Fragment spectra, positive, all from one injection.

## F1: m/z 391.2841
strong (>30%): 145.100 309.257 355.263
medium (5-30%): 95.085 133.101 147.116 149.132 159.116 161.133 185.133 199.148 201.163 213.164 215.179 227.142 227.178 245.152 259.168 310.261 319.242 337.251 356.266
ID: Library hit: 12-Ketolithocholic acid; C24H38O4; [M+H]+; C1CC2CC(O)CCC2(C)C2CC(=O)C3(C)C(C(C)CCC(=O)O)CCC3C12. It comes off at 5.6 min.
Fragment ions: 95.085 C7H11+ | 133.101 C10H13+ | 145.100 C11H13+ | 147.116 C11H15+ | 149.132 C11H17+ | 159.116 C12H15+ | 161.133 C12H17+ | 185.133 C14H17+ | 199.148 C15H19+ | 201.163 C15H21+ | 213.164 C16H21+ | 215.179 C16H23+ | 245.152 C16H21O2+ | 259.168 C17H23O2+ | 309.257 C23H33+ | 319.242 C24H31+ | 337.251 C24H33O+ | 355.263 C24H35O2+

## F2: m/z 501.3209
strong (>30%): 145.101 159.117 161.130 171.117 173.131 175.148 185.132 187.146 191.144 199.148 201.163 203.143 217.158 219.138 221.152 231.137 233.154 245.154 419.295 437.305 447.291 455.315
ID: Composition C30H45O6+; not identified further. Likely class: Prenol lipids. It comes off at 5.7 min.
Fragment ions: 145.101 C11H13+ | 159.117 C12H15+ | 171.117 C13H15+ | 175.148 C13H19+ | 185.132 C14H17+ | 199.148 C15H19+ | 201.163 C15H21+ | 203.143 C14H19O+ | 217.158 C15H21O+ | 219.138 C14H19O2+ | 221.152 C14H21O2+ | 231.137 C15H19O2+ | 419.295 C29H39O2+ | 437.305 C29H41O3+ | 455.315 C29H43O4+

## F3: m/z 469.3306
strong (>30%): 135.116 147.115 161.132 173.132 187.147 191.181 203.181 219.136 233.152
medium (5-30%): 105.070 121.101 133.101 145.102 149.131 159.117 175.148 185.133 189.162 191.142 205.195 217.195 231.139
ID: Composition C30H45O4+; not identified further. Likely class: Prenol lipids. It comes off at 5.7 min.
Fragment ions: 105.070 C8H9+ | 121.101 C9H13+ | 133.101 C10H13+ | 135.116 C10H15+ | 147.115 C11H15+ | 149.131 C11H17+ | 159.117 C12H15+ | 161.132 C12H17+ | 173.132 C13H17+ | 175.148 C13H19+ | 185.133 C14H17+ | 187.147 C14H19+ | 189.162 C14H21+ | 191.142 C13H19O+ | 205.195 C15H25+ | 217.195 C16H25+ | 219.136 C14H19O2+ | 233.152 C15H21O2+

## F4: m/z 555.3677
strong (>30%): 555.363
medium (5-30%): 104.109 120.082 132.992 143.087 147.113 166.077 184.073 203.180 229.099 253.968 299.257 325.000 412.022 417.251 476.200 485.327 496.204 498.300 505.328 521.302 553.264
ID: Unknown. It comes off at 6.1 min.

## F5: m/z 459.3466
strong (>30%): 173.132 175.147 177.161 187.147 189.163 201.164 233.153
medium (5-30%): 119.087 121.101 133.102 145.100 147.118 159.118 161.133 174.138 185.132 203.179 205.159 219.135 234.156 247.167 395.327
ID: Ion C29H47O4+, likely [M+H]+ of C29H46O4; structure open. It comes off at 6.1 min.
Fragment ions: 121.101 C9H13+ | 145.100 C11H13+ | 161.133 C12H17+ | 173.132 C13H17+ | 185.132 C14H17+ | 187.147 C14H19+ | 189.163 C14H21+ | 203.179 C15H23+ | 205.159 C14H21O+ | 233.153 C15H21O2+ | 247.167 C16H23O2+

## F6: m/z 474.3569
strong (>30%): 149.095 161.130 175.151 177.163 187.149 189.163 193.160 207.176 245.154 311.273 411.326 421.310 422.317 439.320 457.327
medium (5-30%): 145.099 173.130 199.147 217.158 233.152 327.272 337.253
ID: Ion C29H48NO4+, likely [M+NH4]+ of C29H44O4; structure open. It comes off at 6.6 min.
Fragment ions: 149.095 C10H13O+ | 177.163 C13H21+ | 189.163 C14H21+ | 199.147 C15H19+ | 217.158 C15H21O+ | 233.152 C15H21O2+ | 245.154 C16H21O2+ | 311.273 C23H35+ | 411.326 C28H43O2+ | 421.310 C29H41O2+ | 422.317 C29H42O2+• | 439.320 C29H43O3+
Chance of each structure for C29H44O4 [M+NH4]+: 6% CC(C)=CCCC1=C2C(CC3(C)C2CC(O)C2C4(C)CCC(O)C(C)C4CCC23C)OC1=O | 3% 30-Norhederagenin, C=C1CCC2(C(=O)O)CCC3(C)C(=CCC4C5(C)CCC(O)C(C)(CO)C5CCC43C)C2C1 | 3% CC1CCCC2(C(=O)O)CCC3(C)C(=CCC4C5(C)CC(=O)C(O)C(C)(C)C5CCC43C)C12 | 88% none of these

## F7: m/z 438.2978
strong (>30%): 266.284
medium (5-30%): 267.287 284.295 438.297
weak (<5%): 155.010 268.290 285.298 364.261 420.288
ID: C21H44NO6P, seen as [M+H]+: LPE O-16:1. Double-bond position and branching are not determined. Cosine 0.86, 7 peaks. It comes off at 6.6 min.
Fragment ions: 155.010 C3H8O5P+ | 266.284 C18H36N+ | 284.295 C18H38NO+ | 364.261 C18H39NO4P+ | 438.297 C21H45NO6P+ (precursor)

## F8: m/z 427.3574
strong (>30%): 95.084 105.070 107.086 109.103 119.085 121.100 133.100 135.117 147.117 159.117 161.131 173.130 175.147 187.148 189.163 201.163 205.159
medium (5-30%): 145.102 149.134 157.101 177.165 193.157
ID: Composition C29H47O2+; not identified further. It comes off at 6.7 min.
Fragment ions: 105.070 C8H9+ | 107.086 C8H11+ | 119.085 C9H11+ | 121.100 C9H13+ | 133.100 C10H13+ | 135.117 C10H15+ | 147.117 C11H15+ | 157.101 C12H13+ | 159.117 C12H15+ | 161.131 C12H17+ | 175.147 C13H19+ | 187.148 C14H19+ | 189.163 C14H21+ | 193.157 C13H21O+ | 201.163 C15H21+

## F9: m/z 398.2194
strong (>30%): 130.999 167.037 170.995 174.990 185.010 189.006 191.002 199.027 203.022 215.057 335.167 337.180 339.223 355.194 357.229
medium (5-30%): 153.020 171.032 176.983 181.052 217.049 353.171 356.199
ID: Not annotated. It comes off at 7.1 min.

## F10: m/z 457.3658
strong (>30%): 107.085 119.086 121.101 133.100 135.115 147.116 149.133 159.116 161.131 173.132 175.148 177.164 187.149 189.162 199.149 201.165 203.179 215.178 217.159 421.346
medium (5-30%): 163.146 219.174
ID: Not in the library, but it fragments like Soyaspongenol C (CC1(C)C=CC2(C)CCC3(C)C(=CCC4C5(C)CCC(O)C(C)(CO)C5CCC43C)C2C1) offset by +15.9949 = +O. (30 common, 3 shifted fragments) So [M+H]+ of C30H48O3. Treat the relationship as a lead only. It comes off at 7.1 min.
Fragment ions: 107.085 C8H11+ | 119.086 C9H11+ | 121.101 C9H13+ | 135.115 C10H15+ | 147.116 C11H15+ | 149.133 C11H17+ | 159.116 C12H15+ | 161.131 C12H17+ | 173.132 C13H17+ | 175.148 C13H19+ | 177.164 C13H21+ | 189.162 C14H21+ | 203.179 C15H23+ | 215.178 C16H23+ | 219.174 C15H23O+

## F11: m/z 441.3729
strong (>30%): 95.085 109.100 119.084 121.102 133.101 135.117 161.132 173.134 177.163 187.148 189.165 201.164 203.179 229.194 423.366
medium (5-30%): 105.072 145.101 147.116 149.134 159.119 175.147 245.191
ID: Composition C30H49O2+; not identified further. Likely class: Prenol lipids. It comes off at 7.2 min.
Fragment ions: 95.085 C7H11+ | 109.100 C8H13+ | 119.084 C9H11+ | 121.102 C9H13+ | 133.101 C10H13+ | 135.117 C10H15+ | 145.101 C11H13+ | 147.116 C11H15+ | 161.132 C12H17+ | 175.147 C13H19+ | 177.163 C13H21+ | 187.148 C14H19+ | 201.164 C15H21+ | 203.179 C15H23+ | 229.194 C17H25+

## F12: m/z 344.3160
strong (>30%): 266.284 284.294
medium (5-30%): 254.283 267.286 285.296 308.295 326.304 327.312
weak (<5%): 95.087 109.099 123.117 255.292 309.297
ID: [M+H]+ of Cer 20:0;O2, C20H41NO3. It comes off at 7.2 min.
Fragment ions: 254.283 C17H36N+ | 266.284 C18H36N+ | 284.294 C18H38NO+ | 308.295 C20H38NO+ | 326.304 C20H40NO2+

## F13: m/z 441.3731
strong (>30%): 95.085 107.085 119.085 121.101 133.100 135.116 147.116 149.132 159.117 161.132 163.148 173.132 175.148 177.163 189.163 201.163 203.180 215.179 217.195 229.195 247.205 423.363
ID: [M+H]+ of Soyaspongenol C (C30H48O2); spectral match. CC1(C)C=CC2(C)CCC3(C)C(=CCC4C5(C)CCC(O)C(C)(CO)C5CCC43C)C2C1. It comes off at 7.3 min.
Fragment ions: 95.085 C7H11+ | 107.085 C8H11+ | 119.085 C9H11+ | 121.101 C9H13+ | 133.100 C10H13+ | 135.116 C10H15+ | 147.116 C11H15+ | 149.132 C11H17+ | 159.117 C12H15+ | 161.132 C12H17+ | 163.148 C12H19+ | 173.132 C13H17+ | 175.148 C13H19+ | 177.163 C13H21+ | 189.163 C14H21+ | 201.163 C15H21+ | 203.180 C15H23+ | 215.179 C16H23+ | 217.195 C16H25+ | 229.195 C17H25+ | 247.205 C17H27O+

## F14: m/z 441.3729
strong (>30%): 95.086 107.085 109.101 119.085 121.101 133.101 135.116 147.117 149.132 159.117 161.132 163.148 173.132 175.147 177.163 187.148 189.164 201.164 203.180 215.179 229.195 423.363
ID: Soyaspongenol C, C30H48O2, [M+H]+, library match (level 2). SMILES CC1(C)C=CC2(C)CCC3(C)C(=CCC4C5(C)CCC(O)C(C)(CO)C5CCC43C)C2C1. It comes off at 7.3 min.
Fragment ions: 95.086 C7H11+ | 107.085 C8H11+ | 109.101 C8H13+ | 119.085 C9H11+ | 121.101 C9H13+ | 133.101 C10H13+ | 135.116 C10H15+ | 147.117 C11H15+ | 149.132 C11H17+ | 159.117 C12H15+ | 161.132 C12H17+ | 163.148 C12H19+ | 173.132 C13H17+ | 175.147 C13H19+ | 177.163 C13H21+ | 187.148 C14H19+ | 189.164 C14H21+ | 201.164 C15H21+ | 203.180 C15H23+ | 215.179 C16H23+ | 229.195 C17H25+ | 423.363 C30H47O+

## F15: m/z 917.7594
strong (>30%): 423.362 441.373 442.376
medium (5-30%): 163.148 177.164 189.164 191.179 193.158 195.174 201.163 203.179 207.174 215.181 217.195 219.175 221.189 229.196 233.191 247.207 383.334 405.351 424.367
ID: Composition C60H101O6+; not identified further. Likely class: Prenol lipids. It comes off at 7.3 min.
Fragment ions: 163.148 C12H19+ | 177.164 C13H21+ | 189.164 C14H21+ | 191.179 C14H23+ | 193.158 C13H21O+ | 195.174 C13H23O+ | 201.163 C15H21+ | 203.179 C15H23+ | 207.174 C14H23O+ | 219.175 C15H23O+ | 221.189 C15H25O+ | 405.351 C30H45+ | 423.362 C30H47O+ | 441.373 C30H49O2+

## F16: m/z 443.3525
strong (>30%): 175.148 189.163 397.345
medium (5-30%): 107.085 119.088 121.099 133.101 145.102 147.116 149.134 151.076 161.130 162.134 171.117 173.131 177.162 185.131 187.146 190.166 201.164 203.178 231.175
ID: Composition C29H47O3+; not identified further. It comes off at 7.6 min.
Fragment ions: 107.085 C8H11+ | 133.101 C10H13+ | 147.116 C11H15+ | 151.076 C9H11O2+ | 171.117 C13H15+ | 175.148 C13H19+ | 185.131 C14H17+ | 189.163 C14H21+ | 201.164 C15H21+ | 203.178 C15H23+ | 397.345 C28H45O+
Chance of each structure for C29H46O3 [M+H]+: 18% CC(=O)C1CCC2(C=O)CCC3(C)C(CCC4C5(C)CCC(O)C(C)(C)C5CCC43C)C12 | 8% C=C(C)C1CCC2(C(=O)O)CCC3C(CCC4C3(C)CCC3C(C)(C)C(O)CCC34C)C12 | 74% none of these

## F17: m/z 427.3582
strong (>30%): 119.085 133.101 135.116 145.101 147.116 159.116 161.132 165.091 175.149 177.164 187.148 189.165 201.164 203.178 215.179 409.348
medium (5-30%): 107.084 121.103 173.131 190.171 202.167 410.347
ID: Composition C29H47O2+; not identified further. It comes off at 8.1 min.
Fragment ions: 119.085 C9H11+ | 133.101 C10H13+ | 135.116 C10H15+ | 145.101 C11H13+ | 147.116 C11H15+ | 159.116 C12H15+ | 161.132 C12H17+ | 165.091 C10H13O2+ | 173.131 C13H17+ | 187.148 C14H19+ | 201.164 C15H21+ | 203.178 C15H23+ | 215.179 C16H23+

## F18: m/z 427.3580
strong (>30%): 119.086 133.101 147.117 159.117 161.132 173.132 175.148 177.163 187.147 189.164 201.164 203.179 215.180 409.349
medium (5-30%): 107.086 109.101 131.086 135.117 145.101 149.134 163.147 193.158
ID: Composition C29H47O2+; not identified further. It comes off at 8.1 min.
Fragment ions: 107.086 C8H11+ | 109.101 C8H13+ | 119.086 C9H11+ | 131.086 C10H11+ | 133.101 C10H13+ | 135.117 C10H15+ | 145.101 C11H13+ | 147.117 C11H15+ | 159.117 C12H15+ | 161.132 C12H17+ | 163.147 C12H19+ | 173.132 C13H17+ | 175.148 C13H19+ | 177.163 C13H21+ | 187.147 C14H19+ | 189.164 C14H21+ | 193.158 C13H21O+ | 201.164 C15H21+ | 203.179 C15H23+

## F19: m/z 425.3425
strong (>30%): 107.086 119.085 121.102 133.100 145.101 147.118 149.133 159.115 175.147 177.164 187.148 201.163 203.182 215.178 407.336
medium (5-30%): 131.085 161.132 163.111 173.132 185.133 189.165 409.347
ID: Composition C29H45O2+; not identified further. It comes off at 8.4 min.
Fragment ions: 107.086 C8H11+ | 119.085 C9H11+ | 121.102 C9H13+ | 131.085 C10H11+ | 145.101 C11H13+ | 159.115 C12H15+ | 161.132 C12H17+ | 163.111 C11H15O+ | 173.132 C13H17+ | 175.147 C13H19+ | 177.164 C13H21+ | 187.148 C14H19+ | 201.163 C15H21+ | 215.178 C16H23+

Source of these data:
Organism or sample type: Mus musculus
Mass spectrometer: impact
Study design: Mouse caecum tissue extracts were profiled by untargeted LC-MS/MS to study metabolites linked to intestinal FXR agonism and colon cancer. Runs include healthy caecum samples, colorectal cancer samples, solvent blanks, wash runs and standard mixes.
Health: healthy
Method: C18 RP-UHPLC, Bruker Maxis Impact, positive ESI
Material: caecum tissue
Extract: methanol-water (1:1)
Project: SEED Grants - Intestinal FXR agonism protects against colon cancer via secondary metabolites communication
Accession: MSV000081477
